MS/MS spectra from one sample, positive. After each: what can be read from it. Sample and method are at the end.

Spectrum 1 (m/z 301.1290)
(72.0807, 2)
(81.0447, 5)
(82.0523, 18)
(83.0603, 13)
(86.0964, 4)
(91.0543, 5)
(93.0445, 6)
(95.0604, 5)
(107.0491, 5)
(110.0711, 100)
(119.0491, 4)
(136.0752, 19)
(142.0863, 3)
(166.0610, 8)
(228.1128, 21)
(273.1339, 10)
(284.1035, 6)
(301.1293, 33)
Ion C15H17N4O3+, likely [M+H]+ of C15H16N4O3; structure open. RT = 330 s Collision energy 50.
Ranked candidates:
  O=C1NC(Cc2cnc[nH]2)C(=O)NC1Cc1ccc(O)cc1 as [M+H]+ (in silico), p=19%
  YH dipeptide, NC(Cc1ccc(O)cc1)C(=O)NC(Cc1cnc[nH]1)C(=O)O as [M+H-H2O]+, p=5%
  other, p=76%
Assigned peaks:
  m/z 81.0447 C4H5N2+
  m/z 83.0603 C4H7N2+
  m/z 86.0964 C5H12N+
  m/z 91.0543 C7H7+
  m/z 93.0445 C5H5N2+
  m/z 95.0604 C5H7N2+
  m/z 107.0491 C7H7O+
  m/z 110.0711 C5H8N3+
  m/z 119.0491 C8H7O+
  m/z 136.0752 C8H10NO+
  m/z 166.0610 C7H8N3O2+
  m/z 228.1128 C13H14N3O+
  m/z 273.1339 C14H17N4O2+
  m/z 284.1035 C15H14N3O3+
  m/z 301.1293 C15H17N4O3+ (precursor)

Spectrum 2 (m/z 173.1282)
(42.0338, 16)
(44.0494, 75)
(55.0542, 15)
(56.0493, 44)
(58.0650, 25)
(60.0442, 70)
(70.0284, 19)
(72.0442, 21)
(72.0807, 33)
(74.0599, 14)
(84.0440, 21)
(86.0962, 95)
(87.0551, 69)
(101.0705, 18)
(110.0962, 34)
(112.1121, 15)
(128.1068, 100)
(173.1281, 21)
The ion is C8H17N2O2+. RT = 330 s Collision energy 50.
Assigned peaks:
  m/z 42.0338 C2H4N+
  m/z 44.0494 C2H6N+
  m/z 55.0542 C4H7+
  m/z 56.0493 C3H6N+
  m/z 58.0650 C3H8N+
  m/z 60.0442 C2H6NO+
  m/z 70.0284 C3H4NO+
  m/z 72.0442 C3H6NO+
  m/z 72.0807 C4H10N+
  m/z 74.0599 C3H8NO+
  m/z 84.0440 C4H6NO+
  m/z 86.0962 C5H12N+
  m/z 87.0551 C3H7N2O+
  m/z 101.0705 C4H9N2O+
  m/z 110.0962 C7H12N+
  m/z 112.1121 C7H14N+
  m/z 128.1068 C7H14NO+
  m/z 173.1281 C8H17N2O2+ (precursor)

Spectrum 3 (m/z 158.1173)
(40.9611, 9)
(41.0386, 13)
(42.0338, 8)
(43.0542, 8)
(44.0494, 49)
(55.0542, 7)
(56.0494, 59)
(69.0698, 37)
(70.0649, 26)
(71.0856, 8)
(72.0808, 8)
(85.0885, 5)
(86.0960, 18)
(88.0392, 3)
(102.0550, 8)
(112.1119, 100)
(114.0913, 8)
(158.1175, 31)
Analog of Azepane-2-carboxylic acid (O=C(O)C1CCCCCN1); mass difference +14.0157, +CH2. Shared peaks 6, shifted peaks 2. Ion C8H16NO2+, neutral C8H15NO2. Reads as one more CH2 (methylated form or homolog). Treat the relationship as a lead only. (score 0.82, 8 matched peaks). RT = 330 s Collision energy 50.
Assigned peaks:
  m/z 41.0386 C3H5+
  m/z 42.0338 C2H4N+
  m/z 43.0542 C3H7+
  m/z 44.0494 C2H6N+
  m/z 55.0542 C4H7+
  m/z 56.0494 C3H6N+
  m/z 69.0698 C5H9+
  m/z 70.0649 C4H8N+
  m/z 112.1119 C7H14N+
  m/z 158.1175 C8H16NO2+ (precursor)

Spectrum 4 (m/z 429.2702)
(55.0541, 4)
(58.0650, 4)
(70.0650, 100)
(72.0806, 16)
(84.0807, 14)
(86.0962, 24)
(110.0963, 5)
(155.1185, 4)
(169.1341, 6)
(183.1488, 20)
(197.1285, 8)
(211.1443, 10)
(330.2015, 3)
Ion C20H37N4O6+, likely [M+H]+ of C20H36N4O6; structure open. RT = 330 s Collision energy 50.
Assigned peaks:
  m/z 70.0650 C4H8N+
  m/z 72.0806 C4H10N+
  m/z 84.0807 C5H10N+
  m/z 86.0962 C5H12N+
  m/z 110.0963 C7H12N+
  m/z 169.1341 C9H17N2O+
  m/z 183.1488 C10H19N2O+
  m/z 197.1285 C10H17N2O2+
  m/z 211.1443 C11H19N2O2+

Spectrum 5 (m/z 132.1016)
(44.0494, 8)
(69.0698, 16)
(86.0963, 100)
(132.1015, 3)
The ion is C6H14NO2+. May be an in-source fragment. RT = 331 s Collision energy 50.
Assigned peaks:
  m/z 44.0494 C2H6N+
  m/z 69.0698 C5H9+
  m/z 86.0963 C5H12N+
  m/z 132.1015 C6H14NO2+ (precursor)

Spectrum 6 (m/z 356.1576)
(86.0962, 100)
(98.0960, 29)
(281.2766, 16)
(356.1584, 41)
Ion C14H27KN3O5+, likely [M+K]+ of C14H27N3O5; structure open. This ion alone may not settle the call. RT = 331 s Collision energy 50.
Assigned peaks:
  m/z 86.0962 C5H12N+
  m/z 98.0960 C6H12N+
  m/z 356.1584 C14H27KN3O5+ (precursor)

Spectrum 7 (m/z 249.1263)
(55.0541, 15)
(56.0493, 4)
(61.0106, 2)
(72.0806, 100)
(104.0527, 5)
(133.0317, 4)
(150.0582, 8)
Level 2: C10H20N2O3S | [M+H]+ | CSCCC(NC(=O)C(N)C(C)C)C(=O)O. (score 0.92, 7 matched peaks). RT = 331 s Collision energy 50.
Assigned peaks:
  m/z 55.0541 C4H7+
  m/z 56.0493 C3H6N+
  m/z 72.0806 C4H10N+ valine immonium
  m/z 104.0527 C4H10NS+
  m/z 133.0317 C5H9O2S+ (piece *C(CCSC)C(=O)O)
  m/z 150.0582 C5H12NO2S+ (piece *NC(CCSC)C(=O)O)

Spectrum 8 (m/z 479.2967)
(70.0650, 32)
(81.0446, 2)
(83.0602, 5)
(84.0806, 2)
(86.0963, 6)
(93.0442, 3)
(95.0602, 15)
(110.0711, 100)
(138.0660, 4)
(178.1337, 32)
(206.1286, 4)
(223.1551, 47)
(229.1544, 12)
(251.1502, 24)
The ion is C23H39N6O5+. RT = 331 s Collision energy 50.
Assigned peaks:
  m/z 70.0650 C4H8N+
  m/z 83.0602 C4H7N2+
  m/z 86.0963 C5H12N+
  m/z 95.0602 C5H7N2+
  m/z 110.0711 C5H8N3+
  m/z 138.0660 C6H8N3O+
  m/z 178.1337 C10H16N3+
  m/z 206.1286 C11H16N3O+
  m/z 223.1551 C11H19N4O+
  m/z 229.1544 C11H21N2O3+
  m/z 251.1502 C12H19N4O2+

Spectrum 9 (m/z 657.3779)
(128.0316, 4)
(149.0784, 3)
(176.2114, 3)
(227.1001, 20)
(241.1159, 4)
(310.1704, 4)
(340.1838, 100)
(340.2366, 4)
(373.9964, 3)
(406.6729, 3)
The ion is C28H54N6NaO10+. RT = 331 s Collision energy 50.
Assigned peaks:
  m/z 128.0316 C3H7NNaO3+
  m/z 227.1001 C8H16N2NaO4+
  m/z 340.1838 C14H27N3NaO5+

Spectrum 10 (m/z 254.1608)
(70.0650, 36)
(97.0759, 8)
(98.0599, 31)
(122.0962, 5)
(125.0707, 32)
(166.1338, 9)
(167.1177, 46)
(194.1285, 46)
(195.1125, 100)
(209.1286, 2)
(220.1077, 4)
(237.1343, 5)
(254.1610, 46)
The ion is C11H20N5O2+. RT = 331 s Collision energy 50.
Assigned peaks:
  m/z 70.0650 C4H8N+
  m/z 97.0759 C5H9N2+
  m/z 98.0599 C5H8NO+
  m/z 122.0962 C8H12N+
  m/z 125.0707 C6H9N2O+
  m/z 166.1338 C9H16N3+
  m/z 167.1177 C9H15N2O+
  m/z 194.1285 C10H16N3O+
  m/z 195.1125 C10H15N2O2+
  m/z 237.1343 C11H17N4O2+
  m/z 254.1610 C11H20N5O2+ (precursor)

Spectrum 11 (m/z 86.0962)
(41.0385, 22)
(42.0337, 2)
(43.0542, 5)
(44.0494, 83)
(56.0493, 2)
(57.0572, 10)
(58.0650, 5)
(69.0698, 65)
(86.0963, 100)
The ion is C5H12N+. May be an in-source fragment. RT = 332 s Collision energy 50.
Assigned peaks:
  m/z 41.0385 C3H5+
  m/z 43.0542 C3H7+
  m/z 44.0494 C2H6N+
  m/z 58.0650 C3H8N+
  m/z 69.0698 C5H9+
  m/z 86.0963 C5H12N+ (precursor)

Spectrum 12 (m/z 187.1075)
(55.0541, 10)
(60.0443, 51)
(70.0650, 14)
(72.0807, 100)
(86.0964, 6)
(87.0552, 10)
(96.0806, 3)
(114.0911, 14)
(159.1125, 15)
The ion is C8H15N2O3+. Likely class: Carboxylic acids and derivatives. May be an in-source fragment. RT = 332 s Collision energy 50.
Assigned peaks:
  m/z 55.0541 C4H7+
  m/z 60.0443 C2H6NO+
  m/z 70.0650 C4H8N+
  m/z 72.0807 C4H10N+
  m/z 86.0964 C5H12N+
  m/z 87.0552 C3H7N2O+
  m/z 114.0911 C6H12NO+
  m/z 159.1125 C7H15N2O2+

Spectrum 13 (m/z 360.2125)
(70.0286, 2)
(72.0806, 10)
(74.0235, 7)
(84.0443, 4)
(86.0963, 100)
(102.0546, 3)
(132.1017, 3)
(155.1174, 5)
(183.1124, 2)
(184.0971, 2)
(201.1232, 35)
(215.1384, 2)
Ion C16H30N3O6+, likely [M+H]+ of C16H29N3O6; structure open. RT = 332 s Collision energy 50.
Assigned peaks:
  m/z 72.0806 C4H10N+
  m/z 74.0235 C2H4NO2+
  m/z 84.0443 C4H6NO+
  m/z 86.0963 C5H12N+
  m/z 155.1174 C8H15N2O+
  m/z 201.1232 C9H17N2O3+

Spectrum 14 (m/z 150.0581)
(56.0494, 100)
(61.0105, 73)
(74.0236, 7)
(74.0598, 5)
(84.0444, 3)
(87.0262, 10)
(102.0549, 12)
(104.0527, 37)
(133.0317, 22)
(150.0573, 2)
Putatively Methionine (C5H11NO2S, [M+H]+): C(=O)(O)C(N)CCSC. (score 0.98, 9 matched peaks). RT = 332 s Collision energy 50.
Assigned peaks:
  m/z 56.0494 C3H6N+
  m/z 61.0105 C2H5S+
  m/z 74.0236 C2H4NO2+
  m/z 74.0598 C3H8NO+
  m/z 84.0444 C4H6NO+
  m/z 87.0262 C4H7S+
  m/z 102.0549 C4H8NO2+
  m/z 104.0527 C4H10NS+
  m/z 133.0317 C5H9O2S+
  m/z 150.0573 C5H12NO2S+ (precursor)

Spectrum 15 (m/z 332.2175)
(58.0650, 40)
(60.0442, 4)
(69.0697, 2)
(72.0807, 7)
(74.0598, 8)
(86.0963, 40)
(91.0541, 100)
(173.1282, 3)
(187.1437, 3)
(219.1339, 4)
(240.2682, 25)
Ion C15H30N3O5+, likely [M+H]+ of C15H29N3O5; structure open. RT = 332 s Collision energy 50.
Ranked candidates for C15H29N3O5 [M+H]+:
  Ile-Thr-Val, CCC(C)C(N)C(=O)NC(C(=O)NC(C(=O)O)C(C)C)C(C)O, p=50%
  Leu-Thr-Val, CC(C)CC(N)C(=O)NC(C(=O)NC(C(=O)O)C(C)C)C(C)O, p=8%
  other, p=42%
Assigned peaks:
  m/z 58.0650 C3H8N+
  m/z 60.0442 C2H6NO+
  m/z 72.0807 C4H10N+
  m/z 74.0598 C3H8NO+
  m/z 86.0963 C5H12N+
  m/z 91.0541 C7H7+
  m/z 219.1339 C9H19N2O4+

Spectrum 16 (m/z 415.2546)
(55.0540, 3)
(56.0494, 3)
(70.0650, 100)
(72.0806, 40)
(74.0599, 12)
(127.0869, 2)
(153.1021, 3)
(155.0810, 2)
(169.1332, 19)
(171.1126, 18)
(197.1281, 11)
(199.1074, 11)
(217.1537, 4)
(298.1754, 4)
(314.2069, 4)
Ion C19H35N4O6+, likely [M+H]+ of C19H34N4O6; structure open. Likely class: Polypeptides. RT = 333 s Collision energy 50.
Ranked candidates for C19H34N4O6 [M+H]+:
  CC(C)C(NC(=O)C(NC(=O)C1CCCN1C(=O)C(N)C(C)O)C(C)C)C(=O)O (in silico), p=21%
  other, p=79%
Assigned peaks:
  m/z 70.0650 C4H8N+
  m/z 72.0806 C4H10N+
  m/z 74.0599 C3H8NO+
  m/z 169.1332 C9H17N2O+
  m/z 171.1126 C8H15N2O2+
  m/z 197.1281 C10H17N2O2+
  m/z 199.1074 C9H15N2O3+
  m/z 314.2069 C15H28N3O4+

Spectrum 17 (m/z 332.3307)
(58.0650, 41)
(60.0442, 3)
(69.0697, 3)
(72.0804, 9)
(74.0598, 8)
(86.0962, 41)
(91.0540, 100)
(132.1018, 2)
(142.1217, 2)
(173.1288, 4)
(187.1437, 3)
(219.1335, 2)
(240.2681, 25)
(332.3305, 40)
[M]+ of C23H42N: Benzyl-dimethyl-tetradecylammonium, CCCCCCCCCCCCCC[N+](C)(C)Cc1ccccc1, or an isomer much like it. RT = 333 s Collision energy 50.
Ranked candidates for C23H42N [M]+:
  Benzyl-dimethyl-tetradecylammonium, CCCCCCCCCCCCCC[N+](C)(C)Cc1ccccc1, p=92%
  other, p=8%
Assigned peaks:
  m/z 58.0650 C3H8N+
  m/z 72.0804 C4H10N+
  m/z 86.0962 C5H12N+
  m/z 91.0540 C7H7+
  m/z 240.2681 C16H34N+
  m/z 332.3305 C23H42N+ (precursor)

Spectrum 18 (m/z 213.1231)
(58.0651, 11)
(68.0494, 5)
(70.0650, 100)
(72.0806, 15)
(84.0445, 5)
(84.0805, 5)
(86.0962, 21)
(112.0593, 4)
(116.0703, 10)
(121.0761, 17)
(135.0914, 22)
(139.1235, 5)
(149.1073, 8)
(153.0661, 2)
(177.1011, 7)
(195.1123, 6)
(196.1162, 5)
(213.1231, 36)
The ion is C10H17N2O3+. May be an in-source fragment. RT = 333 s Collision energy 50.
Assigned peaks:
  m/z 58.0651 C3H8N+
  m/z 68.0494 C4H6N+
  m/z 70.0650 C4H8N+
  m/z 72.0806 C4H10N+
  m/z 84.0445 C4H6NO+
  m/z 84.0805 C5H10N+
  m/z 86.0962 C5H12N+
  m/z 116.0703 C5H10NO2+
  m/z 121.0761 C7H9N2+
  m/z 135.0914 C8H11N2+
  m/z 139.1235 C8H15N2+
  m/z 149.1073 C9H13N2+
  m/z 177.1011 C10H13N2O+
  m/z 195.1123 C10H15N2O2+
  m/z 213.1231 C10H17N2O3+ (precursor)

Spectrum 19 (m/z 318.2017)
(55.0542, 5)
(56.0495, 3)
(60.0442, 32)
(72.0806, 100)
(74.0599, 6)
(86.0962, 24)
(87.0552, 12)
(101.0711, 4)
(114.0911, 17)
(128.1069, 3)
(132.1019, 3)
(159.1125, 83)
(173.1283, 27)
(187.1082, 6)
Ion C14H28N3O5+, likely [M+H]+ of C14H27N3O5; structure open. RT = 333 s Collision energy 50.
Ranked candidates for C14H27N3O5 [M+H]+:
  Ser-Val-Leu, CC(C)CC(NC(=O)C(NC(=O)C(N)CO)C(C)C)C(=O)O, p=12%
  Ser-Leu-Val, CC(C)CC(NC(=O)C(N)CO)C(=O)NC(C(=O)O)C(C)C, p=6%
  Ser-Val-Ile, CCC(C)C(NC(=O)C(NC(=O)C(N)CO)C(C)C)C(=O)O, p=4%
  other, p=78%
Assigned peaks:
  m/z 55.0542 C4H7+
  m/z 60.0442 C2H6NO+
  m/z 72.0806 C4H10N+
  m/z 74.0599 C3H8NO+
  m/z 86.0962 C5H12N+
  m/z 87.0552 C3H7N2O+
  m/z 114.0911 C6H12NO+
  m/z 159.1125 C7H15N2O2+
  m/z 173.1283 C8H17N2O2+
  m/z 187.1082 C8H15N2O3+

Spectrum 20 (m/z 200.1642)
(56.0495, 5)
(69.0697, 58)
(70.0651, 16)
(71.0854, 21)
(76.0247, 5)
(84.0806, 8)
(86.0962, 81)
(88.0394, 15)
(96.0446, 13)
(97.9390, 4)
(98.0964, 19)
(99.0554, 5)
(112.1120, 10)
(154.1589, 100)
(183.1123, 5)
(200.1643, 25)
Ion C11H22NO2+, likely [M+H]+ of C11H21NO2; structure open. RT = 334 s Collision energy 50.
Assigned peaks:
  m/z 56.0495 C3H6N+
  m/z 69.0697 C5H9+
  m/z 70.0651 C4H8N+
  m/z 71.0854 C5H11+
  m/z 84.0806 C5H10N+
  m/z 86.0962 C5H12N+
  m/z 88.0394 C3H6NO2+
  m/z 96.0446 C5H6NO+
  m/z 98.0964 C6H12N+
  m/z 112.1120 C7H14N+
  m/z 154.1589 C10H20N+
  m/z 200.1643 C11H22NO2+ (precursor)

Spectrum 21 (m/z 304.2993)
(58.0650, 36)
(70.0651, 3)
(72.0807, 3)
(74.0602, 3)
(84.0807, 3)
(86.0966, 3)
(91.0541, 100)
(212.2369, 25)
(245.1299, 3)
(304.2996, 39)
The ion is C21H38N+. RT = 334 s Collision energy 50.
Assigned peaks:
  m/z 58.0650 C3H8N+
  m/z 91.0541 C7H7+
  m/z 212.2369 C14H30N+
  m/z 304.2996 C21H38N+ (precursor)

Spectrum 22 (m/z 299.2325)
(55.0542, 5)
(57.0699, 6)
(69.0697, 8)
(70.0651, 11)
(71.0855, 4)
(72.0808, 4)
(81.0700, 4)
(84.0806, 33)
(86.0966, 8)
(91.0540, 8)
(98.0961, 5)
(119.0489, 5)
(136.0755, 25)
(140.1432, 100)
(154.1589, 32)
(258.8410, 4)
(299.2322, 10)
Ion C16H31N2O3+, likely [M+H]+ of C16H30N2O3; structure open. Likely class: Carboxylic acids and derivatives. RT = 334 s Collision energy 50.
Ranked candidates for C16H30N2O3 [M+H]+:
  CC(C)CC(NC(=O)C(C(C)C)N1CCCCC1)C(=O)O, p=7%
  CCC(C)C(NC(=O)C(C(C)C)N1CCCCC1)C(=O)O (in silico), p=7%
  other, p=86%
Assigned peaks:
  m/z 55.0542 C4H7+
  m/z 57.0699 C4H9+
  m/z 69.0697 C5H9+
  m/z 70.0651 C4H8N+
  m/z 72.0808 C4H10N+
  m/z 81.0700 C6H9+
  m/z 84.0806 C5H10N+
  m/z 86.0966 C5H12N+
  m/z 91.0540 C7H7+
  m/z 98.0961 C6H12N+
  m/z 119.0489 C8H7O+
  m/z 136.0755 C8H10NO+
  m/z 140.1432 C9H18N+
  m/z 154.1589 C10H20N+
  m/z 299.2322 C16H31N2O3+ (precursor)

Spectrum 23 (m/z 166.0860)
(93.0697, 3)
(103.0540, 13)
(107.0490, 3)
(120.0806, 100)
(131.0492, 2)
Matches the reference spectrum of Phenylalanine. Formula C9H11NO2, ion [M+H]+, structure NC(Cc1ccccc1)C(=O)O. RT = 334 s Collision energy 50.
Assigned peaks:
  m/z 93.0697 C7H9+
  m/z 103.0540 C8H7+
  m/z 107.0490 C7H7O+
  m/z 120.0806 C8H10N+
  m/z 131.0492 C9H7O+

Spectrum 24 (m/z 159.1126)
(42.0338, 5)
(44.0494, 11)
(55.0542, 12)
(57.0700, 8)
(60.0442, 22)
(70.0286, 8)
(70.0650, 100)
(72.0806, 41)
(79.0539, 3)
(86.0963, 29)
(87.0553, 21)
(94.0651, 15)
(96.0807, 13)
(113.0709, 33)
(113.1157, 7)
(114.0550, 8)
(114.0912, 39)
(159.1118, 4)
The ion is C7H15N2O2+. RT = 334 s Collision energy 50.
Assigned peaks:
  m/z 42.0338 C2H4N+
  m/z 44.0494 C2H6N+
  m/z 55.0542 C4H7+
  m/z 57.0700 C4H9+
  m/z 60.0442 C2H6NO+
  m/z 70.0286 C3H4NO+
  m/z 70.0650 C4H8N+
  m/z 72.0806 C4H10N+
  m/z 86.0963 C5H12N+
  m/z 87.0553 C3H7N2O+
  m/z 94.0651 C6H8N+
  m/z 96.0807 C6H10N+
  m/z 113.0709 C5H9N2O+
  m/z 114.0550 C5H8NO2+
  m/z 114.0912 C6H12NO+
  m/z 159.1118 C7H15N2O2+ (precursor)

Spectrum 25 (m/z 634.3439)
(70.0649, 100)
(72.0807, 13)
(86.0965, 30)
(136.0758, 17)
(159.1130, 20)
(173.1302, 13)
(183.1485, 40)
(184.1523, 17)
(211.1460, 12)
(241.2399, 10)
The ion is C31H48N5O9+. RT = 334 s Collision energy 50.
Assigned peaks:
  m/z 70.0649 C4H8N+
  m/z 72.0807 C4H10N+
  m/z 86.0965 C5H12N+
  m/z 136.0758 C8H10NO+
  m/z 159.1130 C7H15N2O2+
  m/z 183.1485 C10H19N2O+

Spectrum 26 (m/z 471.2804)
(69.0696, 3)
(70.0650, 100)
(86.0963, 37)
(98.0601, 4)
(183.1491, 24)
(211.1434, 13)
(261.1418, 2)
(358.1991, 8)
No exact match. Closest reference: diprotin A, CCC(C)C(N)C(=O)N1CCCC1C(=O)NC(C(=O)O)C(C)CC ([M+H]+ 342.2387), shifted by +129.0426 (+C5H7NO3). (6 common, 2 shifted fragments) Ion C22H39N4O7+, neutral C22H38N4O7. The formula is firmer than the structure. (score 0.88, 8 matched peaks). RT = 335 s Collision energy 50.
Assigned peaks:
  m/z 69.0696 C5H9+
  m/z 70.0650 C4H8N+
  m/z 86.0963 C5H12N+
  m/z 98.0601 C5H8NO+
  m/z 183.1491 C10H19N2O+
  m/z 211.1434 C11H19N2O2+

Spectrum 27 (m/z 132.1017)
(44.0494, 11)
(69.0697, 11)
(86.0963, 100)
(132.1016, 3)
[M+H]+ of C6H13NO2. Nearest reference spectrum Leucine, CC(C)CC(N)C(=O)O; the fit is partial, so an isomer is as likely. Alternative with the same formula: Norleucine (CCCCC(N)C(=O)O). RT = 335 s Collision energy 50.
Assigned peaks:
  m/z 44.0494 C2H6N+
  m/z 69.0697 C5H9+
  m/z 86.0963 C5H12N+
  m/z 132.1016 C6H14NO2+ (precursor)

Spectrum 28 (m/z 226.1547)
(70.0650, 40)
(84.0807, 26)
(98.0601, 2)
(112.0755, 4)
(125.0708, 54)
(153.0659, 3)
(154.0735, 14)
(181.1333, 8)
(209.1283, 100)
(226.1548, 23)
The ion is C11H20N3O2+. RT = 335 s Collision energy 50.
Assigned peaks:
  m/z 70.0650 C4H8N+
  m/z 84.0807 C5H10N+
  m/z 125.0708 C6H9N2O+
  m/z 154.0735 C7H10N2O2+•
  m/z 181.1333 C10H17N2O+
  m/z 209.1283 C11H17N2O2+
  m/z 226.1548 C11H20N3O2+ (precursor)

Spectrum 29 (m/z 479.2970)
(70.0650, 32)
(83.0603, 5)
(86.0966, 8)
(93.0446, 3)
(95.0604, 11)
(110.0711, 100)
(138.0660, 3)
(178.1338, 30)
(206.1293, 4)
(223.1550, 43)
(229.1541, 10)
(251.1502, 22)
The ion is C23H39N6O5+. RT = 335 s Collision energy 50.
Assigned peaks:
  m/z 70.0650 C4H8N+
  m/z 83.0603 C4H7N2+
  m/z 86.0966 C5H12N+
  m/z 95.0604 C5H7N2+
  m/z 110.0711 C5H8N3+
  m/z 178.1338 C10H16N3+
  m/z 223.1550 C11H19N4O+
  m/z 229.1541 C11H21N2O3+
  m/z 251.1502 C12H19N4O2+

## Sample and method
Sample origin: Escherichia coli
MS platform: Thermo Orbitrap Exploris 240
This injection: dose: 4x MIC; strain: clinical isolate; time: 0 h; material: culture supernatant
Study: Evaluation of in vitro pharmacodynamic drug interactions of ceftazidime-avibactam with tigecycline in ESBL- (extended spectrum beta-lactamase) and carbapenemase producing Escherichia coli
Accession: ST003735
